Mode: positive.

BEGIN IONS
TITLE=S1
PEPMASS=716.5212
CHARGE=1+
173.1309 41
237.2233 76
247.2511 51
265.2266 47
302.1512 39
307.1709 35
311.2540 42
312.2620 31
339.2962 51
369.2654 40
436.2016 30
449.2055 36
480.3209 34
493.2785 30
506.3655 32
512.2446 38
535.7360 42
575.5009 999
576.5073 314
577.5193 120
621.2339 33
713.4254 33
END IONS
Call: PE 34:2, C39H74NO8P, [M+H]+; phosphatidylethanolamine by its class-specific fragments. RT = 387 s

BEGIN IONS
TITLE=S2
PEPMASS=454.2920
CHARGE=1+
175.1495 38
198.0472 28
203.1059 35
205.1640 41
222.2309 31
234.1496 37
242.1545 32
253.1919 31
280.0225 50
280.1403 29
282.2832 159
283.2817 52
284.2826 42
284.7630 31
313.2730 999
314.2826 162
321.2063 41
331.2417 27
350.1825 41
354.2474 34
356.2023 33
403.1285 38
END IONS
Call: Peaks explained: 321.2063 C19H29O4+, 313.2730 C19H37O3+. LPE 16:0, C21H44NO7P, [M+H]+; lysophosphatidylethanolamine by its class-specific fragments. RT = 389 s

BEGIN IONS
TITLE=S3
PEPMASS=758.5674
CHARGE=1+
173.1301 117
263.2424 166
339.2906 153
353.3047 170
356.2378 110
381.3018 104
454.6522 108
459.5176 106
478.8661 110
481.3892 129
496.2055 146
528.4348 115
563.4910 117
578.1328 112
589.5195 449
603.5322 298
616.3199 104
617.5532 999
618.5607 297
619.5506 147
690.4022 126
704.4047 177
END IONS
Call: Peaks explained: 618.5607 C36H77NO4P+, 603.5322 C39H71O4+, 589.5195 C38H69O4+, 481.3892 C29H53O5+, 353.3047 C22H41O3+, 339.2906 C21H39O3+. Lipid: PE 37:2 (C42H80NO8P, [M+H]+). RT = 419 s

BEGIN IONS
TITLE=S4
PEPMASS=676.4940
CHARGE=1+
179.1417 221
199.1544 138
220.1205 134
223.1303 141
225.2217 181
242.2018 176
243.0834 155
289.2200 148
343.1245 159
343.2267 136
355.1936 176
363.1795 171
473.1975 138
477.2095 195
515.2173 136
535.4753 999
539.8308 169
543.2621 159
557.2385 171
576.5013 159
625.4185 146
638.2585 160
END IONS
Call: Assigned ions: 343.2267 C22H31O3+, 225.2217 C15H29O+. Level 3: PE 31:1 | C36H70NO8P | [M+H]+. Sum composition; the individual chains are not resolved. RT = 419 s

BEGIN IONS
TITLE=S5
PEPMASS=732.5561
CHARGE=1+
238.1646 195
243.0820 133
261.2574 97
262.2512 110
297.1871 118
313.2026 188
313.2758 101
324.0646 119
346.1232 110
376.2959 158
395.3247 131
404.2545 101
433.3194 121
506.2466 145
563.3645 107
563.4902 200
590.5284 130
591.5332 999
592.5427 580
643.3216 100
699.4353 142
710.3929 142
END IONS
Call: Fragment formulas: 592.5427 C34H75NO4P+, 591.5332 C38H71O4+. PE 35:1, C40H78NO8P, [M+H]+; phosphatidylethanolamine by its class-specific fragments. RT = 426 s

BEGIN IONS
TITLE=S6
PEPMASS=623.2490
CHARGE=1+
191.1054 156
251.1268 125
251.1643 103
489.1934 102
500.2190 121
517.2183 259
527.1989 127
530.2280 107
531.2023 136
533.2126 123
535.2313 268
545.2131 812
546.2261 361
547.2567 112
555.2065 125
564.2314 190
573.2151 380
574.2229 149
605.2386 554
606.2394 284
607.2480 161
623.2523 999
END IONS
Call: Ion C35H35N4O7+, likely [M+H]+ of C35H34N4O7; structure open. Likely class: Tetrapyrroles and derivatives. RT = 436 s

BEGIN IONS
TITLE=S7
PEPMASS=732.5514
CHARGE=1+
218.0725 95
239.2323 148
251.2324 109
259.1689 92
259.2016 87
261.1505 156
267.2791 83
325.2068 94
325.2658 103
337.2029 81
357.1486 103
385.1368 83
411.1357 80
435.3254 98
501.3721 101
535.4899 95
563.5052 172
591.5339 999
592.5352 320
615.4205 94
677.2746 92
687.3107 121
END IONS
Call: Fragments are those of a phosphatidylethanolamine. Mass fits PE 35:1, C40H78NO8P, as [M+H]+. RT = 457 s

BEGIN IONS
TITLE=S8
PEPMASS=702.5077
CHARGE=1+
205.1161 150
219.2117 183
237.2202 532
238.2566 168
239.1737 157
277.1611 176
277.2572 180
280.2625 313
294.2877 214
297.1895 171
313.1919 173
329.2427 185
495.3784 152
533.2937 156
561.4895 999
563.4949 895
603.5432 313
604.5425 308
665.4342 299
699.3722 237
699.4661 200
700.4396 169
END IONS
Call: PE 33:2, C38H72NO8P, [M+H]+; phosphatidylethanolamine by its class-specific fragments. RT = 471 s

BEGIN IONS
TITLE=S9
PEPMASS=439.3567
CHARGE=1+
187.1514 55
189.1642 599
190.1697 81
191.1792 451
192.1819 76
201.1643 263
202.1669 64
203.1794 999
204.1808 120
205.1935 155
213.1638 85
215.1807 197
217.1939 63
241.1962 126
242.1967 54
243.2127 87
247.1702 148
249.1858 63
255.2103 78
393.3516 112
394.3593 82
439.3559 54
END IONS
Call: Peaks explained: 203.1794 C15H23+, 189.1642 C14H21+. Composition C30H47O2+; not identified further. Likely class: Prenol lipids. RT = 473 s

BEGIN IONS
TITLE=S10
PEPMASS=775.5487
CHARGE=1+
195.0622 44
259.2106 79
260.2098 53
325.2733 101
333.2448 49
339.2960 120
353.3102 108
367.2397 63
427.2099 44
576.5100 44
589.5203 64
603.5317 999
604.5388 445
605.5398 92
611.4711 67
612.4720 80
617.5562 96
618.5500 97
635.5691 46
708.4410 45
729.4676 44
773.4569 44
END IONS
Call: Assigned ions: 603.5317 C39H71O4+, 325.2733 C20H37O3+. Best ion formula, uncertain: C42H80O10P+. RT = 484 s

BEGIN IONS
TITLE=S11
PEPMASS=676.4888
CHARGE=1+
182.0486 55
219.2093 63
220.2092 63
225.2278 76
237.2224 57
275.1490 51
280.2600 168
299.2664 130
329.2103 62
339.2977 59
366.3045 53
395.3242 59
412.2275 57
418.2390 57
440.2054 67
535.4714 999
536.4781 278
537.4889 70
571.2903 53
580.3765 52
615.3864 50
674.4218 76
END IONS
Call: PE 31:1, C36H70NO8P, [M+H]+; phosphatidylethanolamine by its class-specific fragments. RT = 485 s

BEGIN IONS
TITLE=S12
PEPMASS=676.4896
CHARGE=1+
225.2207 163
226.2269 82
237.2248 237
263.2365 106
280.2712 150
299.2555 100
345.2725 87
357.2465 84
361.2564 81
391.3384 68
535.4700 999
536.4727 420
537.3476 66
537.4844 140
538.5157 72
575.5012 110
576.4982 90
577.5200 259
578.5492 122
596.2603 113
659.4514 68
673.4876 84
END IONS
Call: phosphatidylethanolamine; PE 31:1; C36H70NO8P; [M+H]+. Only the total of carbons and double bonds is known. RT = 486 s

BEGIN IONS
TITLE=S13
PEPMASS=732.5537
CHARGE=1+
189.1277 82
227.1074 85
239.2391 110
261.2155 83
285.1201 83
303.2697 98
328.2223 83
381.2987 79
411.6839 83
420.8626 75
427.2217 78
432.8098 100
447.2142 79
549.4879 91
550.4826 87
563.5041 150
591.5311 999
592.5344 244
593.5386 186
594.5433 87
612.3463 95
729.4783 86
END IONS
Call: [M+H]+ of PE 35:1, C40H78NO8P (rule-based lipid annotation). RT = 487 s

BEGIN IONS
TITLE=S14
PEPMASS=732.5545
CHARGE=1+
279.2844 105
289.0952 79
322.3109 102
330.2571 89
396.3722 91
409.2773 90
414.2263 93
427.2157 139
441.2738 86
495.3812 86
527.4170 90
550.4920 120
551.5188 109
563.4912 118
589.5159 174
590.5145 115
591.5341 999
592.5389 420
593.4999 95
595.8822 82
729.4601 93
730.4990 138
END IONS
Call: Fragment formulas: 591.5341 C38H71O4+, 590.5145 C37H68NO4+, 589.5159 C38H69O4+. [M+H]+ of PE 35:1, C40H78NO8P (rule-based lipid annotation). RT = 492 s

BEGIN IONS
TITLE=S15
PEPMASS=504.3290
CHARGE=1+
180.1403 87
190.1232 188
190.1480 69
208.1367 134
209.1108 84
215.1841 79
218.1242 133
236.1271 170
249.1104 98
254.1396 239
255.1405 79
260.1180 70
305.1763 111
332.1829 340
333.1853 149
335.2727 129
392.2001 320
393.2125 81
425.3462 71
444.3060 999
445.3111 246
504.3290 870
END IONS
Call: Ion C27H47NNaO6+, likely [M+Na]+ of C27H47NO6; structure open. RT = 503 s

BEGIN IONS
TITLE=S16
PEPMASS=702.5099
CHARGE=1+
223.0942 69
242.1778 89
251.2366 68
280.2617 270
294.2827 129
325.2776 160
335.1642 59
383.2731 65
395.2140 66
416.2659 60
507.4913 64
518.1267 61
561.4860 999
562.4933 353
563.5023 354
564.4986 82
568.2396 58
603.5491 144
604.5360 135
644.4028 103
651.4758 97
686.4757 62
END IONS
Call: Fragments are those of a phosphatidylethanolamine. Mass fits PE 33:2, C38H72NO8P, as [M+H]+. RT = 511 s

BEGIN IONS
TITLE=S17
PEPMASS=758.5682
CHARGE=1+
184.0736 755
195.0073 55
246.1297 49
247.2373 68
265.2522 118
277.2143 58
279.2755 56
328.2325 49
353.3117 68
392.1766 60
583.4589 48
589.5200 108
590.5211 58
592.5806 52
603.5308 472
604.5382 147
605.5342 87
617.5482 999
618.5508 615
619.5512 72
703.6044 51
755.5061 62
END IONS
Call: Composition C42H81NO8P+; not identified further. Likely class: Glycerophospholipids. RT = 515 s

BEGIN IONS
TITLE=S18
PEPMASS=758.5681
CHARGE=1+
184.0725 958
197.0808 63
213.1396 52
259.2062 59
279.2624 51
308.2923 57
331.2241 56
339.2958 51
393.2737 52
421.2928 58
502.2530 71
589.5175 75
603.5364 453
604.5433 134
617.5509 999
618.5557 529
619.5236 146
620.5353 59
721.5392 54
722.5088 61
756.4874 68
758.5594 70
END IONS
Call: Composition C42H81NO8P+; not identified further. RT = 516 s

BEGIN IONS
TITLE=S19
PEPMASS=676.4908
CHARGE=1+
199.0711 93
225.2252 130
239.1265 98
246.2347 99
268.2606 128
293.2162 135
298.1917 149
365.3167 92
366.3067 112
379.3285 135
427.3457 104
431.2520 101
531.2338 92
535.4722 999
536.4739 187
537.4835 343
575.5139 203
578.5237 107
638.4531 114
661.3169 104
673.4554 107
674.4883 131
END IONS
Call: Fragment formulas: 535.4722 C34H63O4+, 365.3167 C20H46O3P+, 239.1265 C13H19O4+. phosphatidylethanolamine; PE 31:1; C36H70NO8P; [M+H]+. RT = 517 s

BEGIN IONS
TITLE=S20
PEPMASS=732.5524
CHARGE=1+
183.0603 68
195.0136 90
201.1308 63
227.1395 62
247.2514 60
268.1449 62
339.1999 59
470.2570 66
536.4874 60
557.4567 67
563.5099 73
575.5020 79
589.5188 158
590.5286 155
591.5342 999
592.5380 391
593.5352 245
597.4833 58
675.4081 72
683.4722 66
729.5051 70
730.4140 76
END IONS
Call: phosphatidylethanolamine; PE 35:1; C40H78NO8P; [M+H]+. RT = 528 s

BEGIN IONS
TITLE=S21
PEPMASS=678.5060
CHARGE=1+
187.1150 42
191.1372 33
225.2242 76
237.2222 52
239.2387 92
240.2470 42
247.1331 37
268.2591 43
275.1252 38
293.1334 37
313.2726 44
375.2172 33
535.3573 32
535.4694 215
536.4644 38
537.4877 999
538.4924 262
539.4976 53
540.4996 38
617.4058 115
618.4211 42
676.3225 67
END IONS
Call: Fragments are those of a phosphatidylethanolamine. Mass fits PE 31:0, C36H72NO8P, as [M+H]+. RT = 540 s

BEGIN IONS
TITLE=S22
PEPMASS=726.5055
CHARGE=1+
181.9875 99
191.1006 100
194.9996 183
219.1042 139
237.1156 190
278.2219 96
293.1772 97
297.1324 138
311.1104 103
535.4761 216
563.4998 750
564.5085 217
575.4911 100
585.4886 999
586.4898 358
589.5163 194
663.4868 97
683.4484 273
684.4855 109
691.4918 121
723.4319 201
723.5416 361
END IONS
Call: phosphatidylethanolamine; PE 35:4; C40H72NO8P; [M+H]+. RT = 543 s

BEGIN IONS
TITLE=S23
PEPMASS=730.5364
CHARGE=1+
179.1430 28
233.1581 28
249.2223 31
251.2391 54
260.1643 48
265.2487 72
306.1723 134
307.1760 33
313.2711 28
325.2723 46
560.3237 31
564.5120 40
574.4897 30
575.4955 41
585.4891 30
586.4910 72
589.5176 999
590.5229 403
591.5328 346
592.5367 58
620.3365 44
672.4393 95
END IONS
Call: Assigned ions: 591.5328 C38H71O4+, 589.5176 C38H69O4+, 325.2723 C20H37O3+, 260.1643 C16H22NO2+. [M+H]+ of PE 35:2, C40H76NO8P (rule-based lipid annotation). RT = 547 s

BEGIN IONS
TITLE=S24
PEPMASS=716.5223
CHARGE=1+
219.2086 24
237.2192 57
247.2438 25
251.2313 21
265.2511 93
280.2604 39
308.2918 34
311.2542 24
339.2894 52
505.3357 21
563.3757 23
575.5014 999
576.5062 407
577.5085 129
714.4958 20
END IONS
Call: Fragments: 575.5014 C37H67O4+, 339.2894 C21H39O3+, 265.2511 C18H33O+. Lipid: PE 34:2 (C39H74NO8P, [M+H]+). Sum composition; the individual chains are not resolved. RT = 560 s

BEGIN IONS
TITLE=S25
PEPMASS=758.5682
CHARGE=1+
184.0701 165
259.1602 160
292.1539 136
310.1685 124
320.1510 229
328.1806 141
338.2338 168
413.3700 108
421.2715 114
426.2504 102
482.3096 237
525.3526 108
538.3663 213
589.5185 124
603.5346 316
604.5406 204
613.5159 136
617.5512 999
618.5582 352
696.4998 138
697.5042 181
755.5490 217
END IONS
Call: Composition C42H81NO8P+; not identified further. RT = 580 s

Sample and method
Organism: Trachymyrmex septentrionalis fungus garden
MS platform: maXis
This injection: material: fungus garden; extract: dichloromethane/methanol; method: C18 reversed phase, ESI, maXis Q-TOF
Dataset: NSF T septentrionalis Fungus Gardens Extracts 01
